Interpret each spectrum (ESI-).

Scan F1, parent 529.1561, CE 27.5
- [133.0296]=3
- [161.0244]=100 C9H5O3-
Call: C23H29O14- fits the precursor and fragments; [M-H]- of C23H30O14. Structure not assigned.

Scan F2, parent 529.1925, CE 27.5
- [57.0345]=3 C3H5O-
- [59.0138]=9 C2H3O2-
- [71.0138]=11 C3H3O2-
- [75.0087]=9 C2H3O3-
- [85.0295]=13 C4H5O2-
- [87.0088]=5 C3H3O3-
- [89.0244]=3 C3H5O3-
- [95.0139]=4 C5H3O2-
- [99.0087]=6 C4H3O3-
- [113.0245]=17 C5H5O3-
- [122.0376]=3 C7H6O2-•
- [124.0531]=3 C7H8O2-•
- [139.0765]=11 C8H11O2-
- [187.1128]=5 C13H15O-
- [205.1232]=8 C13H17O2-
- [249.0613]=22 C9H13O8-
- [267.0718]=18 C9H15O9-
- [529.1924]=100 C24H33O13- (precursor)
Call: Composition C24H33O13-; not identified further. Likely class: Prenol lipids. (p = 0.99).

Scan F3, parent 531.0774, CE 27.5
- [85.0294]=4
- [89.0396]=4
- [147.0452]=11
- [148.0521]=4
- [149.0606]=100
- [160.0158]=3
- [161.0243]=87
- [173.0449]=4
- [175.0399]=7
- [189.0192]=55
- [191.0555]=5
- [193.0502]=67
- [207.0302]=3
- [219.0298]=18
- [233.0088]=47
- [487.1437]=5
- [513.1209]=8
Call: No annotation.

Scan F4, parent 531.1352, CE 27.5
- [147.0453]=8 C9H7O2-
- [148.0530]=5
- [149.0607]=100 C9H9O2-
- [175.0403]=5 C10H7O3-
- [193.0504]=86 C10H9O4-
- [219.0295]=19 C11H7O5-
- [487.1442]=5
- [513.1251]=3
- [531.1349]=58 C22H27O15- (precursor)
Call: Ion C22H27O15-, likely [M-H]- of C22H28O15; structure open. (p = 0.98).

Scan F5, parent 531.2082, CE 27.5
- [59.0138]=16 C2H3O2-
- [71.0138]=15 C3H3O2-
- [75.0088]=11 C2H3O3-
- [85.0295]=17 C4H5O2-
- [87.0088]=9 C3H3O3-
- [89.0246]=5 C3H5O3-
- [99.0088]=7 C4H3O3-
- [113.0245]=20 C5H5O3-
- [123.0817]=7 C8H11O-
- [171.1178]=6 C13H15-
- [173.0458]=5 C7H9O5-
- [177.0195]=6 C9H5O4-
- [191.0563]=11 C7H11O6-
- [237.1492]=7 C14H21O3-
- [249.0615]=26 C9H13O8-
- [267.0721]=26 C9H15O9-
- [281.1396]=5 C15H21O5-
- [531.2100]=100 C24H35O13- (precursor)
Call: Composition C24H35O13-; not identified further. (p = 1.00).

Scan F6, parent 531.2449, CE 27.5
- [59.0138]=14 C2H3O2-
- [71.0138]=13 C3H3O2-
- [72.9931]=4 C2HO3-
- [75.0087]=11 C2H3O3-
- [85.0295]=14 C4H5O2-
- [87.0088]=7 C3H3O3-
- [99.0088]=7 C4H3O3-
- [113.0245]=15 C5H5O3-
- [148.0894]=4 C10H12O-•
- [149.0607]=10 C9H9O2-
- [193.0504]=7 C10H9O4-
- [219.0297]=5 C11H7O5-
- [219.1752]=29 C15H23O-
- [249.0613]=9 C9H13O8-
- [263.1645]=6
- [513.1397]=6
- [513.2326]=7
- [531.2438]=100 C25H39O12- (precursor)
Call: Ion C25H39O12-, likely [M-H]- of C25H40O12; structure open. (p = 0.93).

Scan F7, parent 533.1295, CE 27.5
- [59.0138]=17 C2H3O2-
- [61.9883]=6
- [71.0139]=5 C3H3O2-
- [143.0501]=5 C10H7O-
- [145.0295]=9 C9H5O2-
- [171.0451]=37 C11H7O2-
- [199.0402]=5 C12H7O3-
- [227.0348]=24 C13H7O4-
- [255.0297]=14
- [270.0529]=5
- [298.0118]=13
- [299.0197]=39
- [300.0266]=10
- [313.0350]=10 C16H9O7-
- [314.0431]=79 C16H10O7-•
- [315.0500]=15
- [329.0665]=100 C17H13O7-
- [533.1311]=8 C25H25O13- (precursor)
Call: Ion C25H25O13-, likely [M-H]- of C25H26O13; structure open. (p = 0.96).

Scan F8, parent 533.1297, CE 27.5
- [59.0138]=60 C2H3O2-
- [61.9883]=9
- [71.0138]=12 C3H3O2-
- [85.0296]=7 C4H5O2-
- [87.0087]=7 C3H3O3-
- [101.0244]=9 C4H5O3-
- [113.0245]=7 C5H5O3-
- [227.1286]=7
- [255.0299]=10
- [269.0453]=8 C15H9O5-
- [270.0532]=91 C15H10O5-•
- [284.0323]=8
- [285.0766]=100 C16H13O5-
- [313.0346]=10
- [314.0423]=9
- [329.0668]=15 C17H13O7-
- [489.1389]=23
- [533.1304]=9 C25H25O13- (precursor)
Call: Ion C25H25O13-, likely [M-H]- of C25H26O13; structure open. (p = 0.97).

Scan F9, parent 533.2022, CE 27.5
- [59.0138]=65 C2H3O2-
- [71.0137]=14 C3H3O2-
- [89.0245]=11 C3H5O3-
- [101.0244]=10 C4H5O3-
- [117.0345]=19 C8H5O-
- [119.0501]=15 C8H7O-
- [145.0294]=84 C9H5O2-
- [161.0244]=18 C9H5O3-
- [163.0399]=14 C9H7O3-
- [163.1127]=21 C11H15O-
- [165.0405]=11 C5H9O6-
- [177.0191]=25 C9H5O4-
- [189.0193]=10
- [311.0558]=10 C17H11O6-
- [312.0276]=21
- [387.1657]=100 C18H27O9- loss of C9H6O2
- [489.0819]=33
- [533.1971]=47
Call: Ion C27H33O11-, likely [M-H]- of C27H34O11; structure open. Likely class: Fatty Acyls. (p = 0.95).
Candidates for C27H34O11 [M-H]-, with the chance of each: O=C(O)CC1CCC(=O)C1CC=CCCOC1OC(COC(=O)C=Cc2ccc(O)cc2)C(O)C(O)C1O (in silico), p=0.16 | CC(C=CCC1C(=O)CCC1CC(=O)O)OC1OC(COC(=O)C=Cc2ccc(O)cc2)C(O)C(O)C1O (in silico), p=0.04 | other, p=0.80

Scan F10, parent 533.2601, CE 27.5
- [57.0345]=4 C3H5O-
- [59.0137]=17 C2H3O2-
- [71.0138]=15 C3H3O2-
- [72.9931]=5 C2HO3-
- [75.0087]=12 C2H3O3-
- [85.0295]=20 C4H5O2-
- [87.0087]=6 C3H3O3-
- [89.0245]=4 C3H5O3-
- [95.0138]=3 C5H3O2-
- [99.0088]=9 C4H3O3-
- [113.0244]=18 C5H5O3-
- [221.1907]=17 C15H25O-
- [265.1806]=10 C16H25O3-
- [283.1918]=11 C16H27O4-
- [301.2019]=13 C16H29O5-
- [385.2592]=9 C21H37O6- loss of C4H4O6
- [489.2682]=3
- [533.2584]=100 C25H41O12- (precursor)
Call: Best ion formula, uncertain: C25H41O12-. (p = 0.90).

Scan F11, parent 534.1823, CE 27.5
- [59.0138]=68 C2H3O2-
- [61.9883]=100
- [71.0138]=25 C3H3O2-
- [73.0294]=32 C3H5O2-
- [83.0138]=12 C4H3O2-
- [83.0502]=11 C5H7O-
- [85.0294]=19 C4H5O2-
- [89.0244]=11 C3H5O3-
- [93.0343]=5 C6H5O-
- [101.0244]=38 C4H5O3-
- [113.0244]=11 C5H5O3-
- [119.0349]=8 C4H7O4-
- [149.0456]=12 C5H9O5-
- [161.0454]=22 C6H9O5-
- [173.0448]=5
- [191.0192]=8 C6H7O7-
- [221.0664]=14 C8H13O7-
- [306.0753]=7
Call: Precursor ion composition C22H32NO14-; no structure assigned.

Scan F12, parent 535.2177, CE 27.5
- [59.0138]=5 C2H3O2-
- [119.0502]=100 C8H7O-
- [163.0400]=59 C9H7O3-
- [165.1285]=6 C11H17O-
- [183.1388]=7 C11H19O2-
- [227.1286]=8 C12H19O4-
- [251.1283]=3
- [293.1389]=14 C16H21O5-
- [325.0927]=4 C15H17O8-
- [371.1710]=9 C18H27O8- loss of C9H8O3
- [535.2179]=18 C27H35O11- (precursor)
Call: Ion C27H35O11-, likely [M-H]- of C27H36O11; structure open. (p = 0.98).

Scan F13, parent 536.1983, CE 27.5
- [59.0138]=55 C2H3O2-
- [61.9883]=100
- [71.0138]=12 C3H3O2-
- [73.0294]=4
- [75.0086]=4
- [85.0296]=8 C4H5O2-
- [87.0088]=4 C3H3O3-
- [89.0244]=10 C3H5O3-
- [101.0244]=7 C4H5O3-
- [113.0244]=4 C5H5O3-
- [149.0459]=4
- [193.0505]=4
- [209.0303]=4
- [293.0883]=4
- [429.2113]=4
Call: The ion is best explained as C22H34NO14-.

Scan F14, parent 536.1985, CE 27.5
- [59.0138]=37 C2H3O2-
- [61.9883]=100
- [71.0138]=4
Call: The ion is best explained as C22H34NO14-.

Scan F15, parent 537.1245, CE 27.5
- [57.0345]=9 C3H5O-
- [59.0137]=39 C2H3O2-
- [61.9883]=29
- [71.0138]=20 C3H3O2-
- [73.0295]=5 C3H5O2-
- [85.0295]=82 C4H5O2-
- [89.0244]=16 C3H5O3-
- [101.0244]=9 C4H5O3-
- [129.0195]=9 C5H5O4-
- [133.0145]=6 C4H5O5-
- [147.0300]=7 C5H7O5-
- [149.0455]=7 C5H9O5-
- [183.1024]=15 C10H15O3-
- [191.0197]=29 C6H7O7-
- [197.0969]=11 C14H13O-
- [209.0301]=100 C6H9O8-
- [301.1082]=8 C17H17O5-
- [537.1225]=10 C24H25O14- (precursor)
Call: Formula only (level 4): ion C24H25O14-; adduct uncertain.

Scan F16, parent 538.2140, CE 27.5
- [59.0138]=37 C2H3O2-
- [61.9883]=100
- [431.2284]=10 C21H35O9- loss of CHNO5
Call: Level 4: C22H36NO14-.

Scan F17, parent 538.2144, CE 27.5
- [59.0138]=19 C2H3O2-
- [61.9883]=100
- [431.2282]=5 C21H35O9- loss of CHNO5
Call: Precursor ion composition C22H36NO14-; no structure assigned.

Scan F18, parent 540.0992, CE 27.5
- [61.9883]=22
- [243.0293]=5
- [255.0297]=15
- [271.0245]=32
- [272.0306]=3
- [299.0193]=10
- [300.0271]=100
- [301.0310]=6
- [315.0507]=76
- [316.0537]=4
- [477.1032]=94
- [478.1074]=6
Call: No confident match or formula.

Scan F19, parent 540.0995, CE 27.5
- [61.9883]=100
- [75.0087]=4
- [165.0403]=9 C5H9O6-
Call: Precursor ion composition C22H22NO15-; no structure assigned.

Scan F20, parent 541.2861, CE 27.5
- [59.0138]=49 C2H3O2-
- [71.0137]=28 C3H3O2-
- [73.0294]=7 C3H5O2-
- [85.0295]=10 C4H5O2-
- [87.0086]=5 C3H3O3-
- [89.0244]=19 C3H5O3-
- [99.0088]=4
- [101.0244]=30 C4H5O3-
- [109.0293]=4 C6H5O2-
- [113.0244]=11 C5H5O3-
- [119.0348]=8 C4H7O4-
- [143.0350]=4 C6H7O4-
- [179.0559]=6 C6H11O6-
- [311.0565]=4
- [319.2115]=7
- [421.0923]=5
- [481.2652]=100 C22H41O11- loss of C2H4O2
- [482.2686]=7
Call: Composition C24H45O13-; not identified further. (p = 1.00).

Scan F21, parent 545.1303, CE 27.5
- [117.0347]=17 C8H5O-
- [119.0503]=12 C8H7O-
- [145.0295]=86 C9H5O2-
- [147.0451]=13 C9H7O2-
- [148.0531]=5
- [149.0607]=100 C9H9O2-
- [163.0401]=11 C9H7O3-
- [175.0399]=7 C10H7O3-
- [193.0504]=74 C10H9O4-
- [219.0296]=49 C11H7O5-
- [267.0659]=4
- [307.0823]=32 C15H15O7-
- [341.1034]=9 C19H17O6-
- [353.1027]=16 C20H17O6- loss of C6H8O7
- [355.1036]=4
- [501.1389]=5
- [527.1190]=12 C26H23O12- loss of H2O
- [545.1274]=43 C26H25O13- (precursor)
Call: Ion C26H25O13-, likely [M-H]- of C26H26O13; structure open. (p = 0.99).

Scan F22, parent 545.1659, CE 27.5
- [67.0188]=6 C4H3O-
- [71.0137]=4
- [93.0345]=32 C6H5O-
- [111.0451]=5 C6H7O2-
- [137.0244]=5 C7H5O3-
- [155.0348]=4 C7H7O4-
- [173.0453]=100 C7H9O5-
- [191.0560]=18 C7H11O6-
- [267.0658]=3
- [341.1028]=4 C19H17O6-
- [353.1025]=11 C20H17O6- loss of C7H12O6
- [371.1127]=3
Call: Ion C27H29O12-, likely [M-H]- of C27H30O12; structure open. (p = 0.99).

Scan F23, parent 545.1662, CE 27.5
- [59.0137]=4
- [71.0138]=3
- [85.0295]=10 C4H5O2-
- [87.0087]=5 C3H3O3-
- [93.0346]=17 C6H5O-
- [173.0454]=15 C7H9O5-
- [191.0560]=100 C7H11O6-
- [353.1028]=13 C20H17O6- loss of C7H12O6
- [371.2435]=4
- [545.1668]=23 C27H29O12- (precursor)
Call: Ion C27H29O12-, likely [M-H]- of C27H30O12; structure open. Likely class: Organooxygen compounds. (p = 0.97).
Candidates for C27H30O12 [M-H]-, with the chance of each: COc1cc(C2Oc3c(OC)cc(C=CC(=O)OC4CC(O)(C(=O)O)CC(O)C4O)cc3C2CO)ccc1O, p=0.24 | other, p=0.76

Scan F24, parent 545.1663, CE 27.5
- [93.0346]=7 C6H5O-
- [173.0455]=16 C7H9O5- from *C1CC(O)(C(=O)O)CC(O)C1O
- [251.0713]=12 C16H11O3-
- [267.0660]=26 C16H11O4-
- [279.0661]=22 C17H11O4-
- [282.0895]=13 C17H14O4-•
- [294.0532]=7
- [294.0897]=10 C18H14O4-•
- [295.0608]=9 C17H11O5-
- [309.0770]=12 C18H13O5-
- [322.0840]=9
- [323.0560]=25 C18H11O6-
- [326.0791]=11 C18H14O6-•
- [338.0794]=25 C19H14O6-•
- [341.1027]=61 C19H17O6-
- [353.1028]=100 C20H17O6- from *C(=O)C=Cc1cc(OC)c2c(c1)C(CO)C(c1ccc(O)c(OC)c1)O2
- [371.1130]=11 C20H19O7- loss of C7H10O5
- [545.1662]=28 C27H29O12- (precursor)
Call: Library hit: COc1cc(C2Oc3c(OC)cc(C=CC(=O)OC4CC(O)(C(=O)O)CC(O)C4O)cc3C2CO)ccc1O; C27H30O12; [M-H]-. (Phenylpropanoids and polyketides / 2-arylbenzofuran flavonoids).

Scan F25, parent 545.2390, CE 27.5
- [59.0138]=4
- [87.0087]=14 C3H3O3-
- [121.0294]=5 C7H5O2-
- [122.0374]=21 C7H6O2-•
- [123.0452]=93 C7H7O2-
- [137.0244]=6 C7H5O3-
- [147.0452]=9 C9H7O2-
- [148.0530]=8
- [149.0608]=23 C9H9O2-
- [164.0479]=3
- [165.0556]=12 C9H9O3-
- [192.0428]=7
- [193.0504]=13 C10H9O4-
- [218.0222]=3
- [289.1801]=3
- [485.2173]=6 C27H33O8- loss of C2H4O2
- [509.2176]=5 C29H33O8- loss of 2 H2O
- [545.2390]=100 C29H37O10- (precursor)
Call: Ion C29H37O10-, likely [M-H]- of C29H38O10; structure open. (p = 0.92).

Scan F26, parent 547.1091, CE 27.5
- [59.0138]=15 C2H3O2-
- [61.9883]=13
- [65.0032]=5 C4HO-
- [71.0138]=4 C3H3O2-
- [87.0087]=3
- [97.0294]=5 C5H5O2-
- [133.0294]=7 C8H5O2-
- [165.0191]=36 C8H5O4-
- [214.0272]=4
- [229.0504]=8 C13H9O4-
- [240.0425]=5
- [255.0292]=3
- [271.0611]=7 C15H11O5-
- [284.0322]=5
- [299.0557]=100 C16H11O6-
- [300.0590]=6
- [503.1194]=18 C24H23O12- loss of CO2
Call: Composition C25H23O14-; not identified further. (p = 1.00).

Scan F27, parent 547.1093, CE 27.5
- [59.0138]=25 C2H3O2-
- [71.0138]=12 C3H3O2-
- [85.0295]=11 C4H5O2-
- [89.0244]=9 C3H5O3-
- [93.0346]=7 C6H5O-
- [101.0245]=9 C4H5O3-
- [136.9880]=8
- [173.0457]=10 C7H9O5-
- [227.0350]=7 C13H7O4-
- [240.0427]=7
- [255.0299]=50
- [283.0248]=85
- [284.0323]=100 C15H8O6-•
- [285.0385]=9
- [299.0559]=59 C16H11O6-
- [373.2597]=17
- [503.1194]=94 C24H23O12- loss of CO2
- [504.1226]=8
Call: Ion C25H23O14-, likely [M-H]- of C25H24O14; structure open. (p = 0.96).
Candidates for C25H24O14 [M-H]-, with the chance of each: COc1c(OC2OC(COC(=O)CC(=O)O)C(O)C(O)C2O)cc2occ(-c3ccc(O)cc3)c(=O)c2c1O, p=0.16 | COc1c(OC2OC(COC(=O)CC(=O)O)C(O)C(O)C2O)cc2oc(-c3ccc(O)cc3)cc(=O)c2c1O, p=0.06 | other, p=0.78

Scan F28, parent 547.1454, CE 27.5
- [59.0137]=3
- [185.0242]=5
- [214.0272]=3
- [242.0215]=4
- [270.0168]=16
- [298.0116]=86
- [299.0148]=4
- [313.0352]=100 C16H9O7-
- [314.0388]=5
- [328.0586]=74 C17H12O7-•
- [329.0620]=3
- [343.0819]=68 C18H15O7-
- [344.0854]=4
- [385.0924]=4 C20H17O8- loss of C6H10O5
Call: Ion C26H27O13-, likely [M-H]- of C26H28O13; structure open. (p = 0.96).

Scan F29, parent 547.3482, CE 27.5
- [59.0138]=100 C2H3O2-
- [71.0138]=17 C3H3O2-
- [73.0294]=6 C3H5O2-
- [83.0138]=3
- [85.0295]=9 C4H5O2-
- [89.0245]=4
- [101.0244]=10 C4H5O3-
- [113.0245]=11 C5H5O3-
- [161.0455]=8 C6H9O5-
- [343.2852]=4 C20H39O4-
- [375.2388]=4
- [487.3277]=40 C26H47O8- loss of C2H4O2
- [505.3383]=16 C26H49O9- loss of C2H2O
Call: Composition C28H51O10-; not identified further. (p = 0.99).
